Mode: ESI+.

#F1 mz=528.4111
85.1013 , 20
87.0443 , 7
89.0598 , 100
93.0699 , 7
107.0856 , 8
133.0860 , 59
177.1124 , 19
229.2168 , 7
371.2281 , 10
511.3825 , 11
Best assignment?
Likely formula C26H54O9 ([M+NH4]+, ion C26H58NO9+). Likely class: Organooxygen compounds. (p = 0.98). Elutes at 10.3 min.
Assigned peaks: 85.1013: C6H13+ | 87.0443: C4H7O2+ | 89.0598: C4H9O2+ | 93.0699: C7H9+ | 107.0856: C8H11+ | 133.0860: C6H13O3+ | 177.1124: C8H17O4+ | 229.2168: C14H29O2+ | 371.2281: C16H35O9+ (C10H23N lost)
Structure candidates for C26H54O9 [M+NH4]+, most likely first: 0.46 CCCCCCCCCCOCCOCCOCCOCCOCCOCCOCCOCCO | 0.05 CC(C)CCCCCCCOCCOCCOCCOCCOCCOCCOCCOCCO | 0.49 not listed

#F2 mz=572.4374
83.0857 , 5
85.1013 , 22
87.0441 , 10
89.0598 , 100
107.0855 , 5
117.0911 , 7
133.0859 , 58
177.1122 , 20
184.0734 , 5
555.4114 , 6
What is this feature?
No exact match. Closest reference: Polidocanol, CCCCCCCCCCCCOCCOCCOCCOCCOCCOCCOCCOCCOCCO ([M+NH4]+ 600.4681), shifted by -28.0313 (-C2H4). So [M+NH4]+ of C28H58O10. The formula is firmer than the structure. Elutes at 10.3 min.
Assigned peaks: 83.0857: C6H11+ | 85.1013: C6H13+ | 87.0441: C4H7O2+ | 89.0598: C4H9O2+ | 117.0911: C6H13O2+ | 133.0859: C6H13O3+ | 177.1122: C8H17O4+ | 555.4114: C28H59O10+ (NH3 lost)

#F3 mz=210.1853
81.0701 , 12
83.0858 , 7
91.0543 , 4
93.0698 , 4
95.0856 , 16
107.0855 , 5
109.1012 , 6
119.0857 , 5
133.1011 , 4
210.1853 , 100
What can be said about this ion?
Ion formula C13H24NO+; adduct and structure open. (p = 1.00). Elutes at 10.3 min.
Assigned peaks: 81.0701: C6H9+ (C7H15NO lost) | 83.0858: C6H11+ (C7H13NO lost) | 91.0543: C7H7+ (C6H17NO lost) | 93.0698: C7H9+ (C6H15NO lost) | 95.0856: C7H11+ (C6H13NO lost) | 107.0855: C8H11+ (C5H13NO lost) | 109.1012: C8H13+ (C5H11NO lost) | 133.1011: C10H13+ (C3H11NO lost) | 210.1853: precursor

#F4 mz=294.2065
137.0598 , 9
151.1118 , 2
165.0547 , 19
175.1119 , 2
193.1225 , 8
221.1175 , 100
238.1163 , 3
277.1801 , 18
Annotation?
Ion formula C17H28NO3+; adduct and structure open. (p = 1.00). Elutes at 10.2 min.
Assigned peaks: 137.0598: C8H9O2+ (C9H19NO lost) | 165.0547: C9H9O3+ (C8H19N lost) | 193.1225: C12H17O2+ (C5H11NO lost) | 221.1175: C13H17O3+ (C4H11N lost) | 277.1801: C17H25O3+ (NH3 lost)

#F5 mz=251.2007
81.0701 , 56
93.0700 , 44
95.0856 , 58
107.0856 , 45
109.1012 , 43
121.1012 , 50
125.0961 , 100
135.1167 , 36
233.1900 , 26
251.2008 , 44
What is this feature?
Ion formula C16H27O2+; adduct and structure open. (p = 1.00). Elutes at 10.2 min.
Assigned peaks: 81.0701: C6H9+ (C10H18O2 lost) | 93.0700: C7H9+ (C9H18O2 lost) | 95.0856: C7H11+ (C9H16O2 lost) | 107.0856: C8H11+ (C8H16O2 lost) | 109.1012: C8H13+ (C8H14O2 lost) | 125.0961: C8H13O+ (C8H14O lost) | 135.1167: C10H15+ (C6H12O2 lost) | 233.1900: C16H25O+ (H2O lost) | 251.2008: precursor

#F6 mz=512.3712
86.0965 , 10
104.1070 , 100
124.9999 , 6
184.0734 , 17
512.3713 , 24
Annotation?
Ion formula C25H55NO7P+; adduct and structure open. Likely class: Glycerophospholipids. (p = 0.99). Elutes at 10.2 min.
Assigned peaks: 86.0965: C5H12N+ | 104.1070: C5H14NO+ | 124.9999: C2H6O4P+ | 184.0734: C5H15NO4P+ | 512.3713: precursor

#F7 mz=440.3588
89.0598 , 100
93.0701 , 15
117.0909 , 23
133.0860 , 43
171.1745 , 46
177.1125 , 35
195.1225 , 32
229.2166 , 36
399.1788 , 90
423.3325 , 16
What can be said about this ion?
Likely formula C22H46O7 ([M+NH4]+, ion C22H50NO7+). Likely class: Organooxygen compounds. (p = 0.92). Elutes at 10.3 min.
Assigned peaks: 89.0598: C4H9O2+ | 93.0701: C7H9+ | 117.0909: C6H13O2+ | 133.0860: C6H13O3+ | 171.1745: C11H23O+ | 177.1125: C8H17O4+ | 195.1225: C8H19O5+ | 229.2166: C14H29O2+ | 423.3325: C22H47O7+ (NH3 lost)
Structure candidates for C22H46O7 [M+NH4]+, most likely first: 0.43 CCCCCCCCCCOCCOCCOCCOCCOCCOCCO | 0.57 not listed

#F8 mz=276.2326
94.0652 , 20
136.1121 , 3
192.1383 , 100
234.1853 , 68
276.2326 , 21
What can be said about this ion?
Likely formula C18H29NO ([M+H]+, ion C18H30NO+). (p = 0.99). Elutes at 10.3 min.
Assigned peaks: 94.0652: C6H8N+ (C12H22O lost) | 192.1383: C12H18NO+ (C6H12 lost) | 234.1853: C15H24NO+ (C3H6 lost) | 276.2326: precursor
Structure candidates for C18H29NO [M+H]+, most likely first: 0.43 N-[2,6-di(propan-2-yl)phenyl]hexanamide, CCCCCC(=O)Nc1c(C(C)C)cccc1C(C)C | 0.07 N-(4-propan-2-ylphenyl)nonanamide, CCCCCCCCC(=O)Nc1ccc(C(C)C)cc1 | 0.50 not listed

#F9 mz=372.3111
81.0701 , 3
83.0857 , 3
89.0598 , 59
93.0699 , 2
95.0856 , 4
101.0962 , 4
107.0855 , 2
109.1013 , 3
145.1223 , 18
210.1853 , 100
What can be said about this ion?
Ion formula C21H42NO4+; adduct and structure open. (p = 0.94). Elutes at 10.3 min.
Assigned peaks: 95.0856: C7H11+ | 101.0962: C6H13O+ | 145.1223: C8H17O2+ | 210.1853: C13H24NO+ (C8H18O3 lost)

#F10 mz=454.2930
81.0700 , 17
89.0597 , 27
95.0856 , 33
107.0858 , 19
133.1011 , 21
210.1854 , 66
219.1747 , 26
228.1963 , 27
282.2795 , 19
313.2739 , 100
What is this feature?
[M+H]+ of LPE 16:0, C21H44NO7P (rule-based lipid annotation). Elutes at 10.2 min.
Assigned peaks: 81.0700: C6H9+ | 89.0597: C4H9O2+ | 95.0856: C7H11+ | 107.0858: C8H11+ | 133.1011: C10H13+ | 210.1854: C13H24NO+ | 219.1747: C15H23O+ | 228.1963: C13H26NO2+ | 282.2795: C18H36NO+ (C3H9O6P lost) | 313.2739: C19H37O3+ (C2H8NO4P lost)

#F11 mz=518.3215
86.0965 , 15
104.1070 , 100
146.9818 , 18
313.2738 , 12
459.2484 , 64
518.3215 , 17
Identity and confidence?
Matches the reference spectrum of LPC 16:0: C24H50NO7P, ion [M+Na]+. Belongs to lysophosphatidylcholine. Elutes at 10.2 min.
Assigned peaks: 86.0965: C5H12N+ | 104.1070: C5H14NO+ | 146.9818: C2H5NaO4P+ | 313.2738: C19H37O3+ | 459.2484: C21H41NaO7P+ (C3H9N lost) | 518.3215: precursor

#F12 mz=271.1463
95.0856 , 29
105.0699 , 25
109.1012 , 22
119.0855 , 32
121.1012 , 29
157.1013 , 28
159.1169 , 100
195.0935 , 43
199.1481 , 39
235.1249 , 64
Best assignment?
Level 4: C15H24ClO2+. Elutes at 10.3 min.
Assigned peaks: 95.0856: C7H11+ (C8H13ClO2 lost) | 105.0699: C8H9+ (C7H15ClO2 lost) | 109.1012: C8H13+ (C7H11ClO2 lost) | 119.0855: C9H11+ (C6H13ClO2 lost) | 157.1013: C12H13+ (C3H11ClO2 lost) | 159.1169: C12H15+ (C3H9ClO2 lost) | 195.0935: C12H16Cl+ (C3H8O2 lost) | 199.1481: C15H19+ (H5ClO2 lost) | 235.1249: C15H20Cl+ (2 H2O lost)

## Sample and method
Source given for the study: environmental samples
Instrument: Q Exactive
Study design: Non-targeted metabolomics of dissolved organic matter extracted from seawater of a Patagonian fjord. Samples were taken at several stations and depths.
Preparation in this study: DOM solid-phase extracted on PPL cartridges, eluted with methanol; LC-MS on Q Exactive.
Run details: setting: water depth 900 m; extract: PPL solid-phase extraction, methanol; material: seawater dissolved organic matter (PPL extract)
Study: DOM - Patagonia Fjord
